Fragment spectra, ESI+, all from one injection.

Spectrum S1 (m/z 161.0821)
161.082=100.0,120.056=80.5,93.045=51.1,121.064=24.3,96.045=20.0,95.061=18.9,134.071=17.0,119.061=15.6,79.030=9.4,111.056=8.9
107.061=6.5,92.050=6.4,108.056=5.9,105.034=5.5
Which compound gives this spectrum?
Composition C8H9N4+; not identified further. It comes off at 0.4 min.
Fragment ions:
  79.030 = C4H3N2+ (loss of C4H6N2)
  92.050 = C6H6N+ (loss of C2H3N3)
  93.045 = C5H5N2+ (loss of C3H4N2)
  95.061 = C5H7N2+ (loss of C3H2N2)
  107.061 = C6H7N2+ (loss of C2H2N2)
  108.056 = C5H6N3+ (loss of C3H3N)
  119.061 = C7H7N2+ (loss of CH2N2)
  120.056 = C6H6N3+ (loss of C2H3N)
  121.064 = C6H7N3+•
  134.071 = C7H8N3+ (loss of HCN)
  161.082 = precursor

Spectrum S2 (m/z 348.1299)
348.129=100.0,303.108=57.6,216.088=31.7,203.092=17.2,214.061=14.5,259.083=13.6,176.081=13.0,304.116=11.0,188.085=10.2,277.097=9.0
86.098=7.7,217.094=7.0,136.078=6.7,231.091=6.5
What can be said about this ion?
[M+H]+ of C15H17N5O5: Kinetin Riboside, OCC1OC(n2cnc3c(NCc4ccco4)ncnc32)C(O)C1O, or an isomer much like it. It comes off at 0.6 min.
Fragment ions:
  176.081 = C9H10N3O+
  203.092 = C9H15O5+
  214.061 = C11H8N3O2+
  216.088 = C10H10N5O+
  231.091 = C13H13NO3+•
  259.083 = C12H11N4O3+ (loss of C3H7NO2)
  277.097 = C15H11N5O+•
  303.108 = C14H15N4O4+ (loss of CH3NO)
  348.129 = precursor
Ranked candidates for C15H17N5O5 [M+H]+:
  Kinetin Riboside, OCC1OC(n2cnc3c(NCc4ccco4)ncnc32)C(O)C1O 0.48
  CC#Cc1nc(N)c2c(C(N)=O)cn(C3OC(CO)C(O)C3O)c2n1 0.06
  something else 0.46

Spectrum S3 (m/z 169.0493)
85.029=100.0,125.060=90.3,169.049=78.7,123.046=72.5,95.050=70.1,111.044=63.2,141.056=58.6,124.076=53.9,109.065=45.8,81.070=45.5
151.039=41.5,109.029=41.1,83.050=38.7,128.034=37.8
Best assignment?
Composition C8H9O4+; not identified further. It comes off at 0.5 min.
Fragment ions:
  81.070 = C6H9+ (loss of C2O4)
  83.050 = C5H7O+ (loss of C3H2O3)
  85.029 = C4H5O2+ (loss of C4H4O2)
  95.050 = C6H7O+ (loss of C2H2O3)
  109.029 = C6H5O2+ (loss of C2H4O2)
  111.044 = C6H7O2+ (loss of C2H2O2)
  125.060 = C7H9O2+ (loss of CO2)
  151.039 = C8H7O3+ (loss of H2O)
  169.049 = precursor

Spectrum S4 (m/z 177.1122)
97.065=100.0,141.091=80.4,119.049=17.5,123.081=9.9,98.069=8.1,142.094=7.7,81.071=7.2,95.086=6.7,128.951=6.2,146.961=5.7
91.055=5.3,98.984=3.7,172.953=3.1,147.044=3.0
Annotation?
Ion C8H17O4+, likely [M+H]+ of C8H16O4; structure open. It comes off at 0.8 min.
Fragment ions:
  81.071 = C6H9+ (loss of C2H8O4)
  91.055 = C7H7+ (loss of CH10O4)
  95.086 = C7H11+ (loss of CH6O4)
  97.065 = C6H9O+ (loss of C2H8O3)
  123.081 = C8H11O+ (loss of 3 H2O)
  141.091 = C8H13O2+ (loss of 2 H2O)
Ranked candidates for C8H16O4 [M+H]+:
  CC(O)C1(O)CCC(O)OC1C (in silico) 0.18
  2,3-Dihydropyrenophorolic acid, CC(O)CCC(O)CCC(=O)O 0.04
  something else 0.78

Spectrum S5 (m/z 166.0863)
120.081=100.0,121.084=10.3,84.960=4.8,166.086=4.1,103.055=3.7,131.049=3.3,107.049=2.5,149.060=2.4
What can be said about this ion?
Composition C9H12NO2+; not identified further. It comes off at 0.6 min.
Fragment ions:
  120.081 = C8H10N+ (loss of CH2O2)
  166.086 = precursor

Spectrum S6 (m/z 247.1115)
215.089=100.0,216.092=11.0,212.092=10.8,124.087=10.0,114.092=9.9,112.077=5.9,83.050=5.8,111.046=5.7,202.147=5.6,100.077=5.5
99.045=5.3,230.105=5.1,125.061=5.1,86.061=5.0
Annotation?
Unknown. It comes off at 0.6 min.

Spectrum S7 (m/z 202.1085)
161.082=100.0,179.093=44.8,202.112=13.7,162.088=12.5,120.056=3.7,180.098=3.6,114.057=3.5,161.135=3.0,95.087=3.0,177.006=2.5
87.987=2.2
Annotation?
Composition C10H12N5+; not identified further. It comes off at 0.2 min.
Fragment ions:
  161.082 = C8H9N4+ (loss of C2H3N)

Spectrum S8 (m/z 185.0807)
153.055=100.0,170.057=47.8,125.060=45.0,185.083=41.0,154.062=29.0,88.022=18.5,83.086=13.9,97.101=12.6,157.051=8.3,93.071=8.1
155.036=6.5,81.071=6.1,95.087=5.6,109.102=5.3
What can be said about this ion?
Ion C9H13O4+, likely [M+H]+ of C9H12O4; structure open. It comes off at 0.1 min.
Fragment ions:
  81.071 = C6H9+
  83.086 = C6H11+
  95.087 = C7H11+ (loss of C2H2O4)
  97.101 = C7H13+ (loss of C2O4)
  125.060 = C7H9O2+ (loss of C2H4O2)
  153.055 = C8H9O3+ (loss of CH4O)
  154.062 = C8H10O3+•
  170.057 = C8H10O4+•
  185.083 = precursor

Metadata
Source given for the study: environmental samples
MS platform: Q Exactive
Study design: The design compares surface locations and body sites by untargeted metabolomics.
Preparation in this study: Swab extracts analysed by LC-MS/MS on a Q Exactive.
Material: car surface swab
Data set: MS Human habitat Group 3
MassIVE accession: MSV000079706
